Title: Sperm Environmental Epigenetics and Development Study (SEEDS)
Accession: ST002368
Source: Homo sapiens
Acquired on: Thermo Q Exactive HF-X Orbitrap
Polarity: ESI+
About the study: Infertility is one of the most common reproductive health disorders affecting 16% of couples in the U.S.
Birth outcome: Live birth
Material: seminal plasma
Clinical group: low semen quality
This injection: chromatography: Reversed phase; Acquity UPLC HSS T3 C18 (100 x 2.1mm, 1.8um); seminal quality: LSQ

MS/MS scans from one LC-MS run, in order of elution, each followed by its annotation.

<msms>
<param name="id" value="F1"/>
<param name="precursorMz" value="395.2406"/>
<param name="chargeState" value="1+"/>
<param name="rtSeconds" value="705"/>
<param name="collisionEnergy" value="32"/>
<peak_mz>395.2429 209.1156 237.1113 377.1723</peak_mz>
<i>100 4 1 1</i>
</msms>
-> Composition C20H36NaO6+; not identified further. (p = 0.92).
Fragment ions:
209.1156 = C10H18NaO3+
395.2429 = C20H36NaO6+ (precursor)

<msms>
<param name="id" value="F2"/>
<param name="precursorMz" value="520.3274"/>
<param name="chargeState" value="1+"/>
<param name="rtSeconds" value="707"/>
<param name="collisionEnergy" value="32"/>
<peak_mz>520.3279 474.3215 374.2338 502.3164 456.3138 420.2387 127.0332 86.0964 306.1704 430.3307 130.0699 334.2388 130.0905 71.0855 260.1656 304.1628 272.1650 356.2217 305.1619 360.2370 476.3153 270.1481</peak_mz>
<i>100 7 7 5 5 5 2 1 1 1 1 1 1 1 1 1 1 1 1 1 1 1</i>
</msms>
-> Best formula C29H45NO7 as [M+H]+; not identified further.
Fragment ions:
71.0855 = C5H11+
86.0964 = C5H12N+
260.1656 = C16H22NO2+
272.1650 = C17H22NO2+
306.1704 = C17H24NO4+
334.2388 = C20H32NO3+
356.2217 = C22H30NO3+
374.2338 = C22H32NO4+
420.2387 = C23H34NO6+
430.3307 = C27H44NO3+ loss of C2H2O4
474.3215 = C28H44NO5+ loss of CH2O2
502.3164 = C29H44NO6+ loss of H2O
520.3279 = C29H46NO7+ (precursor)

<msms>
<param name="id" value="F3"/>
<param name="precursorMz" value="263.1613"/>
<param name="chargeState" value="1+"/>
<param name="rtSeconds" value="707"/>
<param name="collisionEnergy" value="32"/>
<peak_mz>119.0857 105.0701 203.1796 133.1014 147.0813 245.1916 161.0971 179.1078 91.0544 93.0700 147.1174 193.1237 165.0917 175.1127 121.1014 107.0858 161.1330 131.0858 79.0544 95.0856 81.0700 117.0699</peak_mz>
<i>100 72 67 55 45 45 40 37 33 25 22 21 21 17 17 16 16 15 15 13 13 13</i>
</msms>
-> Composition C14H24NaO3+; not identified further. This ion alone may not settle the call. (p = 0.98).
Fragment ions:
79.0544 = C6H7+
81.0700 = C6H9+
91.0544 = C7H7+
93.0700 = C7H9+
95.0856 = C7H11+
105.0701 = C8H9+
107.0858 = C8H11+
117.0699 = C9H9+
119.0857 = C9H11+
121.1014 = C9H13+
131.0858 = C10H11+
133.1014 = C10H13+
147.1174 = C11H15+
161.0971 = C11H13O+
161.1330 = C12H17+
165.0917 = C10H13O2+ loss of C4H11NaO
175.1127 = C12H15O+ loss of C2H9NaO2
179.1078 = C11H15O2+ loss of C3H9NaO

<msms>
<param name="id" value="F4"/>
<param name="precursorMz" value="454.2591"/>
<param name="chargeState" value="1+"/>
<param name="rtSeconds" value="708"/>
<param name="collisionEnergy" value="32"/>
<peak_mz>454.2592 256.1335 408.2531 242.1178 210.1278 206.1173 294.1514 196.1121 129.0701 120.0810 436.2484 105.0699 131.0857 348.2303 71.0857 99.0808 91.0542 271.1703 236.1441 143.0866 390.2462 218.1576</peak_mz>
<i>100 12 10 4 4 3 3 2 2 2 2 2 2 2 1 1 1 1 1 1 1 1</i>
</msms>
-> Composition C27H36NO5+; not identified further. (p = 0.99).
Fragment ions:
71.0857 = C5H11+
91.0542 = C7H7+
99.0808 = C6H11O+
105.0699 = C8H9+
120.0810 = C8H10N+
129.0701 = C10H9+
131.0857 = C10H11+
143.0866 = C11H11+
196.1121 = C14H14N+
206.1173 = C12H16NO2+
210.1278 = C15H16N+
236.1441 = C17H18N+
242.1178 = C15H16NO2+
256.1335 = C16H18NO2+
271.1703 = C18H23O2+
348.2303 = C21H32O4+•
408.2531 = C26H34NO3+ loss of CH2O2
436.2484 = C27H34NO4+ loss of H2O
454.2592 = C27H36NO5+ (precursor)

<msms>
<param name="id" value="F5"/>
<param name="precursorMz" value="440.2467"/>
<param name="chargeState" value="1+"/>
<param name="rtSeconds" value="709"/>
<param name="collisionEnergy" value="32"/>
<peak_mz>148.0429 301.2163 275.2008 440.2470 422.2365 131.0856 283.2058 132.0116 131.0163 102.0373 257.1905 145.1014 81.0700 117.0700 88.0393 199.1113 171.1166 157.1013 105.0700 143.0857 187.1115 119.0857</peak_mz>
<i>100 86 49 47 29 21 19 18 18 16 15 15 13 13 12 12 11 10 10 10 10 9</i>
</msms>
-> Composition C23H38NO5S+; not identified further. (p = 0.99).
Fragment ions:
81.0700 = C6H9+
88.0393 = C3H6NO2+
102.0373 = C4H8NS+
105.0700 = C8H9+
117.0700 = C9H9+
119.0857 = C9H11+
131.0163 = C5H7O2S+
131.0856 = C10H11+
132.0116 = C4H6NO2S+
143.0857 = C11H11+
145.1014 = C11H13+
148.0429 = C5H10NO2S+
157.1013 = C12H13+
171.1166 = C13H15+
187.1115 = C13H15O+
199.1113 = C14H15O+
257.1905 = C18H25O+
275.2008 = C18H27O2+
283.2058 = C20H27O+
301.2163 = C20H29O2+
422.2365 = C23H36NO4S+ loss of H2O
440.2470 = C23H38NO5S+ (precursor)

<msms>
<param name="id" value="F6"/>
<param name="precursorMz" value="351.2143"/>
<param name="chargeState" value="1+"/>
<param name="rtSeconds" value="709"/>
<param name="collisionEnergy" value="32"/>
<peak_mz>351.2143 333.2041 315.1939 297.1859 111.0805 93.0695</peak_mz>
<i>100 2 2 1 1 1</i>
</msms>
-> Composition C18H32NaO5+; not identified further. (p = 0.91).
Fragment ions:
93.0695 = C7H9+
111.0805 = C7H11O+
333.2041 = C18H30NaO4+ loss of H2O
351.2143 = C18H32NaO5+ (precursor)

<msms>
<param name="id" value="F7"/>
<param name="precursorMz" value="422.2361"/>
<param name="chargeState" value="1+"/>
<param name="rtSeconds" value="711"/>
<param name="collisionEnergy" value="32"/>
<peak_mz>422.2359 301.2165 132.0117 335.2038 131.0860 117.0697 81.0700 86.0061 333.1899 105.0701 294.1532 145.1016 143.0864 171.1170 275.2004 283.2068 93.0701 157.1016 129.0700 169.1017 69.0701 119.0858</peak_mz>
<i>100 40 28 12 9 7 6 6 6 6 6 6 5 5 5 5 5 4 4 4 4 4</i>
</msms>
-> Best ion formula, uncertain: C23H36NO4S+. (p = 0.90).
Fragment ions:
69.0701 = C5H9+
81.0700 = C6H9+
86.0061 = C3H4NS+
93.0701 = C7H9+
105.0701 = C8H9+
117.0697 = C9H9+
119.0858 = C9H11+
129.0700 = C10H9+
131.0860 = C10H11+
132.0117 = C4H6NO2S+
143.0864 = C11H11+
145.1016 = C11H13+
157.1016 = C12H13+
169.1017 = C13H13+
171.1170 = C13H15+
275.2004 = C18H27O2+
283.2068 = C20H27O+
294.1532 = C16H24NO2S+
301.2165 = C20H29O2+
335.2038 = C20H31O2S+ loss of C3H5NO2
422.2359 = C23H36NO4S+ (precursor)

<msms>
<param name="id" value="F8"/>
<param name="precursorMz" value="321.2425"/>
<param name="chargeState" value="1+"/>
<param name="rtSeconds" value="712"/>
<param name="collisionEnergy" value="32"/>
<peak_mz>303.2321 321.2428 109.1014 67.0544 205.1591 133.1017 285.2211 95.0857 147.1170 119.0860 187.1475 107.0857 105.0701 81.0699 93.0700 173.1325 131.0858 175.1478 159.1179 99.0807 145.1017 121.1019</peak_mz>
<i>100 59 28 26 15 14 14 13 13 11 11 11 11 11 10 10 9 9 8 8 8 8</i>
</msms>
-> Composition C20H33O3+; not identified further. (p = 1.00).
Fragment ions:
67.0544 = C5H7+
81.0699 = C6H9+
93.0700 = C7H9+
95.0857 = C7H11+
99.0807 = C6H11O+
105.0701 = C8H9+
107.0857 = C8H11+
109.1014 = C8H13+
119.0860 = C9H11+
121.1019 = C9H13+
131.0858 = C10H11+
133.1017 = C10H13+
145.1017 = C11H13+
147.1170 = C11H15+
159.1179 = C12H15+
173.1325 = C13H17+
175.1478 = C13H19+
187.1475 = C14H19+
205.1591 = C14H21O+
285.2211 = C20H29O+ loss of 2 H2O
303.2321 = C20H31O2+ loss of H2O
321.2428 = C20H33O3+ (precursor)

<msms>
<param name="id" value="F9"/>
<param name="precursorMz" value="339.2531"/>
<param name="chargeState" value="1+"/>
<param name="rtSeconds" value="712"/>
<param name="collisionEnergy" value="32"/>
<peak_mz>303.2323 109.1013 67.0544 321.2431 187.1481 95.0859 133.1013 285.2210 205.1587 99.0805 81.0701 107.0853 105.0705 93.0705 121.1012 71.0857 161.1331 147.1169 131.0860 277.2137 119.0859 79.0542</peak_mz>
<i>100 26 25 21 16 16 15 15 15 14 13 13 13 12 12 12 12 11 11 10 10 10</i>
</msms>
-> Composition C20H35O4+; not identified further. (p = 1.00).
Fragment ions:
67.0544 = C5H7+
71.0857 = C5H11+
79.0542 = C6H7+
81.0701 = C6H9+
93.0705 = C7H9+
95.0859 = C7H11+
99.0805 = C6H11O+
105.0705 = C8H9+
107.0853 = C8H11+
109.1013 = C8H13+
119.0859 = C9H11+
121.1012 = C9H13+
131.0860 = C10H11+
133.1013 = C10H13+
147.1169 = C11H15+
161.1331 = C12H17+
205.1587 = C14H21O+
285.2210 = C20H29O+ loss of 3 H2O
303.2323 = C20H31O2+ loss of 2 H2O
321.2431 = C20H33O3+ loss of H2O

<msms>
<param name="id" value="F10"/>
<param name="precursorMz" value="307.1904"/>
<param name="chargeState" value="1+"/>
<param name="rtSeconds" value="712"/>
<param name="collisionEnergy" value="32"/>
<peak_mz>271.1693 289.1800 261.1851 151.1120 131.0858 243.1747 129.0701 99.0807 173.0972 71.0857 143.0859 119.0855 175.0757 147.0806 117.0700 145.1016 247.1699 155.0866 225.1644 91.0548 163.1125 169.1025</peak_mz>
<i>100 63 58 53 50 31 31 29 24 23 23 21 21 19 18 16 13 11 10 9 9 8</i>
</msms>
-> Composition C18H27O4+; not identified further. (p = 1.00).
Fragment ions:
71.0857 = C5H11+
91.0548 = C7H7+
99.0807 = C6H11O+
117.0700 = C9H9+
119.0855 = C9H11+
129.0701 = C10H9+
131.0858 = C10H11+
143.0859 = C11H11+
145.1016 = C11H13+
147.0806 = C10H11O+
151.1120 = C10H15O+
155.0866 = C12H11+
163.1125 = C11H15O+
173.0972 = C12H13O+
175.0757 = C11H11O2+
225.1644 = C17H21+ loss of CH6O4
243.1747 = C17H23O+ loss of CH2O2 + H2O
247.1699 = C16H23O2+ loss of C2H4O2
261.1851 = C17H25O2+ loss of CH2O2
271.1693 = C18H23O2+ loss of 2 H2O
289.1800 = C18H25O3+ loss of H2O
Chance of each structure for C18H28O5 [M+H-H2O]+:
CCCCCC(=O)CCC1C(=O)CC(O)C1CC=CCC(=O)O (14%)
not listed (86%)

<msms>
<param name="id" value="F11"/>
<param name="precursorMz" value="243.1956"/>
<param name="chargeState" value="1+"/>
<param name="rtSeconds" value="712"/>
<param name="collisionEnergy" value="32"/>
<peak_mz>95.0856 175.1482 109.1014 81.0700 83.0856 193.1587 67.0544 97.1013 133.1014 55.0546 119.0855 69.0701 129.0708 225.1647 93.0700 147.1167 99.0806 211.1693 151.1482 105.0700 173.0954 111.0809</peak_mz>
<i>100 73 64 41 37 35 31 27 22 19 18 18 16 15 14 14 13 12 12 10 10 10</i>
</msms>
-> Likely formula C14H26O3 ([M+H]+, ion C14H27O3+). (p = 0.95).
Fragment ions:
55.0546 = C4H7+
67.0544 = C5H7+
69.0701 = C5H9+
81.0700 = C6H9+
83.0856 = C6H11+
93.0700 = C7H9+
95.0856 = C7H11+
97.1013 = C7H13+
99.0806 = C6H11O+
105.0700 = C8H9+
109.1014 = C8H13+
111.0809 = C7H11O+
119.0855 = C9H11+
133.1014 = C10H13+
147.1167 = C11H15+ loss of C3H12O3
151.1482 = C11H19+ loss of C3H8O3
175.1482 = C13H19+ loss of CH8O3
193.1587 = C13H21O+ loss of CH6O2
211.1693 = C13H23O2+ loss of CH4O
Chance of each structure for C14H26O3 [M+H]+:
methyl 8-oxotridecanoate, CCCCCC(=O)CCCCCCC(=O)OC (9%)
methyl 12-oxotridecanoate, COC(=O)CCCCCCCCCCC(C)=O (4%)
methyl 9-oxotridecanoate, CCCCC(=O)CCCCCCCC(=O)OC (4%)
not listed (83%)

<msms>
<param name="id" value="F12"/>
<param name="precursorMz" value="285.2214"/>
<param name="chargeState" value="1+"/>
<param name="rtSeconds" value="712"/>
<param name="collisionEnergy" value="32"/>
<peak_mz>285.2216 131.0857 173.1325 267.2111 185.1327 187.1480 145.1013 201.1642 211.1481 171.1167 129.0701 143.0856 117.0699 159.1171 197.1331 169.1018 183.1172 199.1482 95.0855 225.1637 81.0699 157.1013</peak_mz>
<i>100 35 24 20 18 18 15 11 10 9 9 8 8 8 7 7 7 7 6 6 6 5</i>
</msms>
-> Composition C20H29O+; not identified further. Class: Fatty Acyls. (p = 1.00) Co-elutes with F9, which gives this ion as a fragment: possibly formed in the source.
Fragment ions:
81.0699 = C6H9+
95.0855 = C7H11+
117.0699 = C9H9+
129.0701 = C10H9+
131.0857 = C10H11+
143.0856 = C11H11+
145.1013 = C11H13+
157.1013 = C12H13+
159.1171 = C12H15+
169.1018 = C13H13+
171.1167 = C13H15+
173.1325 = C13H17+
183.1172 = C14H15+
185.1327 = C14H17+
187.1480 = C14H19+ loss of C6H10O
197.1331 = C15H17+ loss of C5H12O
199.1482 = C15H19+ loss of C5H10O
201.1642 = C15H21+ loss of C5H8O
211.1481 = C16H19+ loss of C4H10O
225.1637 = C17H21+ loss of C3H8O
267.2111 = C20H27+ loss of H2O
285.2216 = C20H29O+ (precursor)

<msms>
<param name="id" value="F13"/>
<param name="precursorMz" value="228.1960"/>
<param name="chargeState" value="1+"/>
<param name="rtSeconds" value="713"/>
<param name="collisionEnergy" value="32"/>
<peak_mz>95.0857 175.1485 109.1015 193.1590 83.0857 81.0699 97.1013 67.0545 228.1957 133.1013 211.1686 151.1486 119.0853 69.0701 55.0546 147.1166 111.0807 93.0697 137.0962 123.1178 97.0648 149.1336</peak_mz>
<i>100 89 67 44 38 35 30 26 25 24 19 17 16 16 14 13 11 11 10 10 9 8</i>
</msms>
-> Composition C13H26NO2+; not identified further. Class: Fatty Acyls. (p = 1.00).
Fragment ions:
55.0546 = C4H7+
67.0545 = C5H7+
69.0701 = C5H9+
81.0699 = C6H9+
83.0857 = C6H11+
93.0697 = C7H9+
95.0857 = C7H11+
97.0648 = C6H9O+
97.1013 = C7H13+
109.1015 = C8H13+
111.0807 = C7H11O+
119.0853 = C9H11+
123.1178 = C9H15+
133.1013 = C10H13+ loss of C3H13NO2
147.1166 = C11H15+ loss of C2H11NO2
149.1336 = C11H17+ loss of C2H9NO2
151.1486 = C11H19+ loss of C2H7NO2
175.1485 = C13H19+ loss of 2 H2O + NH3
193.1590 = C13H21O+ loss of H2O + NH3
211.1686 = C13H23O2+ loss of NH3
228.1957 = C13H26NO2+ (precursor)

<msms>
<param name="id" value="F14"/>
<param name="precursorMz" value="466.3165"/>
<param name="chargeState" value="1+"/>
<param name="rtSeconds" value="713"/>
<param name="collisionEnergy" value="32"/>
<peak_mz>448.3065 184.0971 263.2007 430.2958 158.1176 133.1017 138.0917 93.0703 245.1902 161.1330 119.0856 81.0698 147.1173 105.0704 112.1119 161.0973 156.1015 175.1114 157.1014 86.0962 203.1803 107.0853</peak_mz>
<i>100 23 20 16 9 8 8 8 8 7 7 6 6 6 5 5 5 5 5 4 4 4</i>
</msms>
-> Composition C26H44NO6+; not identified further. (p = 0.99).
Fragment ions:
81.0698 = C6H9+
86.0962 = C5H12N+
93.0703 = C7H9+
105.0704 = C8H9+
107.0853 = C8H11+
112.1119 = C7H14N+
119.0856 = C9H11+
133.1017 = C10H13+
138.0917 = C8H12NO+
147.1173 = C11H15+
156.1015 = C8H14NO2+
157.1014 = C12H13+
158.1176 = C8H16NO2+
161.1330 = C12H17+
175.1114 = C12H15O+
184.0971 = C9H14NO3+
203.1803 = C15H23+
245.1902 = C17H25O+
263.2007 = C17H27O2+
430.2958 = C26H40NO4+ loss of 2 H2O
448.3065 = C26H42NO5+ loss of H2O

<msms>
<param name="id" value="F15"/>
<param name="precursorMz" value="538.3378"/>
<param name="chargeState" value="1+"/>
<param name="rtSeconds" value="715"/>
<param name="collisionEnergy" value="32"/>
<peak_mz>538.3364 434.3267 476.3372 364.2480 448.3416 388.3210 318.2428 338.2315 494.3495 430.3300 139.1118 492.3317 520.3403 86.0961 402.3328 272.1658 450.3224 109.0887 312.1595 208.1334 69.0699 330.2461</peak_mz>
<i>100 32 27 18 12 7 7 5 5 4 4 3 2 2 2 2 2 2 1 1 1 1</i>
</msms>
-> Precursor ion composition C29H48NO8+; no structure assigned.
Fragment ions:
86.0961 = C5H12N+
139.1118 = C9H15O+
208.1334 = C12H18NO2+
318.2428 = C20H32NO2+
364.2480 = C21H34NO4+
388.3210 = C25H42NO2+
434.3267 = C26H44NO4+
448.3416 = C27H46NO4+ loss of C2H2O4
450.3224 = C26H44NO5+ loss of C3H4O3
476.3372 = C28H46NO5+ loss of CH2O3
492.3317 = C28H46NO6+ loss of CH2O2
494.3495 = C28H48NO6+ loss of CO2
538.3364 = C29H48NO8+ (precursor)

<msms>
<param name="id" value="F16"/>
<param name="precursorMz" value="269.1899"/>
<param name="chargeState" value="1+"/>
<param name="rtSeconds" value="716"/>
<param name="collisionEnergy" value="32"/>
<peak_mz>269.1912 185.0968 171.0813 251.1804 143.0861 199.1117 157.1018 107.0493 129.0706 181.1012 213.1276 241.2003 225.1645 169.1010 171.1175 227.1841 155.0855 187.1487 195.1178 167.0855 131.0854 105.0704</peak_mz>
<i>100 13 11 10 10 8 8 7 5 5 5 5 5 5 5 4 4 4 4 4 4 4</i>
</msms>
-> Composition C19H25O+; not identified further. (p = 1.00).
Fragment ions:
105.0704 = C8H9+
107.0493 = C7H7O+
129.0706 = C10H9+
131.0854 = C10H11+
143.0861 = C11H11+
155.0855 = C12H11+
157.1018 = C12H13+
167.0855 = C13H11+
169.1010 = C13H13+
171.0813 = C12H11O+ loss of C7H14
171.1175 = C13H15+ loss of C6H10O
181.1012 = C14H13+ loss of C5H12O
185.0968 = C13H13O+ loss of C6H12
187.1487 = C14H19+ loss of C5H6O
195.1178 = C15H15+ loss of C4H10O
199.1117 = C14H15O+ loss of C5H10
213.1276 = C15H17O+ loss of C4H8
225.1645 = C17H21+ loss of C2H4O
251.1804 = C19H23+ loss of H2O
269.1912 = C19H25O+ (precursor)

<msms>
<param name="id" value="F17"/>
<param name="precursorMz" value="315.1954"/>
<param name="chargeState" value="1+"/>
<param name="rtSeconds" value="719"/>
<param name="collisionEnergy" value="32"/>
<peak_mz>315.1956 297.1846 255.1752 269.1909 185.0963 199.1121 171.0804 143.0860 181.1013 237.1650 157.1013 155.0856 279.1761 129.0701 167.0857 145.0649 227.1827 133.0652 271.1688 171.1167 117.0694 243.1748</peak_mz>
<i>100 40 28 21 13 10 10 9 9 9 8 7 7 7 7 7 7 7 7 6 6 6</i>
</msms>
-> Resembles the [M+H-2H2O]+ spectrum of Prostaglandin E2 (CCCCCC(O)C=CC1C(O)CC(=O)C1CC=CCCCC(=O)O, m/z 317.2111); the precursor differs by -H2. That gives C20H27O3+. Treat the relationship as a lead only.
Fragment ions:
117.0694 = C9H9+
129.0701 = C10H9+
133.0652 = C9H9O+
143.0860 = C11H11+
145.0649 = C10H9O+
155.0856 = C12H11+
157.1013 = C12H13+
167.0857 = C13H11+
171.0804 = C12H11O+
181.1013 = C14H13+
185.0963 = C13H13O+
199.1121 = C14H15O+
237.1650 = C18H21+ loss of C2H6O3
243.1748 = C17H23O+ loss of C3H4O2
255.1752 = C18H23O+ loss of C2H4O2
269.1909 = C19H25O+ loss of CH2O2
271.1688 = C18H23O2+ loss of C2H4O
297.1846 = C20H25O2+ loss of H2O
315.1956 = C20H27O3+ (precursor)

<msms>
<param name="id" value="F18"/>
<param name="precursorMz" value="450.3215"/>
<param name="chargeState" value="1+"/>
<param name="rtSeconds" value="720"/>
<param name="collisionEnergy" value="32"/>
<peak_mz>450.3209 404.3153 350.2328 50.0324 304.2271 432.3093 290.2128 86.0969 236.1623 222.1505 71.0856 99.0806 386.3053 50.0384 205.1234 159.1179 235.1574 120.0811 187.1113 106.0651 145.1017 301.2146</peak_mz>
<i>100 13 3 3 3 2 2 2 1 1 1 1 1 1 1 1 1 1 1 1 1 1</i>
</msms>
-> Composition C26H44NO5+; not identified further. (p = 0.98).
Fragment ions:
71.0856 = C5H11+
86.0969 = C5H12N+
99.0806 = C6H11O+
106.0651 = C7H8N+
120.0811 = C8H10N+
145.1017 = C11H13+
159.1179 = C12H15+
187.1113 = C13H15O+
205.1234 = C13H17O2+
290.2128 = C18H28NO2+
304.2271 = C19H30NO2+
350.2328 = C20H32NO4+
386.3053 = C25H40NO2+ loss of CH2O2 + H2O
404.3153 = C25H42NO3+ loss of CH2O2
450.3209 = C26H44NO5+ (precursor)

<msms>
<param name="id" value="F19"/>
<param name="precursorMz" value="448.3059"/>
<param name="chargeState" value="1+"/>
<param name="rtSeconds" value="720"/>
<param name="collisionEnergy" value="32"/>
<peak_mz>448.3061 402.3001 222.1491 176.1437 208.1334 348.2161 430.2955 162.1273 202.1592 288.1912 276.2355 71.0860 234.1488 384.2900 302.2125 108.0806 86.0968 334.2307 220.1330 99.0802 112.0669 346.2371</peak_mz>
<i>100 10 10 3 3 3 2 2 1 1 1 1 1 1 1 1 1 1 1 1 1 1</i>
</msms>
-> Composition C26H42NO5+; not identified further. (p = 0.97).
Fragment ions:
71.0860 = C5H11+
86.0968 = C5H12N+
99.0802 = C6H11O+
108.0806 = C7H10N+
162.1273 = C11H16N+
176.1437 = C12H18N+
202.1592 = C14H20N+
208.1334 = C12H18NO2+
220.1330 = C13H18NO2+
222.1491 = C13H20NO2+
234.1488 = C14H20NO2+
302.2125 = C19H28NO2+
346.2371 = C21H32NO3+
348.2161 = C20H30NO4+
384.2900 = C25H38NO2+ loss of CH2O2 + H2O
402.3001 = C25H40NO3+ loss of CH2O2
430.2955 = C26H40NO4+ loss of H2O
448.3061 = C26H42NO5+ (precursor)

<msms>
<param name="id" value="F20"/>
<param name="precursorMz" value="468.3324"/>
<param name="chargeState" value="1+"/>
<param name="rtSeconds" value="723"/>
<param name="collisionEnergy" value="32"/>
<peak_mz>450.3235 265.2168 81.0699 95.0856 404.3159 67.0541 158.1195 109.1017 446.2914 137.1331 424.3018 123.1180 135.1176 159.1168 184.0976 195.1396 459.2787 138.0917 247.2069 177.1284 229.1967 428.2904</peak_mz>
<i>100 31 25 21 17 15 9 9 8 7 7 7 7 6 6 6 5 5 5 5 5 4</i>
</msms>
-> Best ion formula, uncertain: C26H46NO6+. (p = 0.66).
Fragment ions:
67.0541 = C5H7+
81.0699 = C6H9+
95.0856 = C7H11+
109.1017 = C8H13+
123.1180 = C9H15+
135.1176 = C10H15+
137.1331 = C10H17+
138.0917 = C8H12NO+
159.1168 = C12H15+
177.1284 = C12H17O+
184.0976 = C9H14NO3+
265.2168 = C17H29O2+
404.3159 = C25H42NO3+ loss of CH2O2 + H2O
450.3235 = C26H44NO5+ loss of H2O
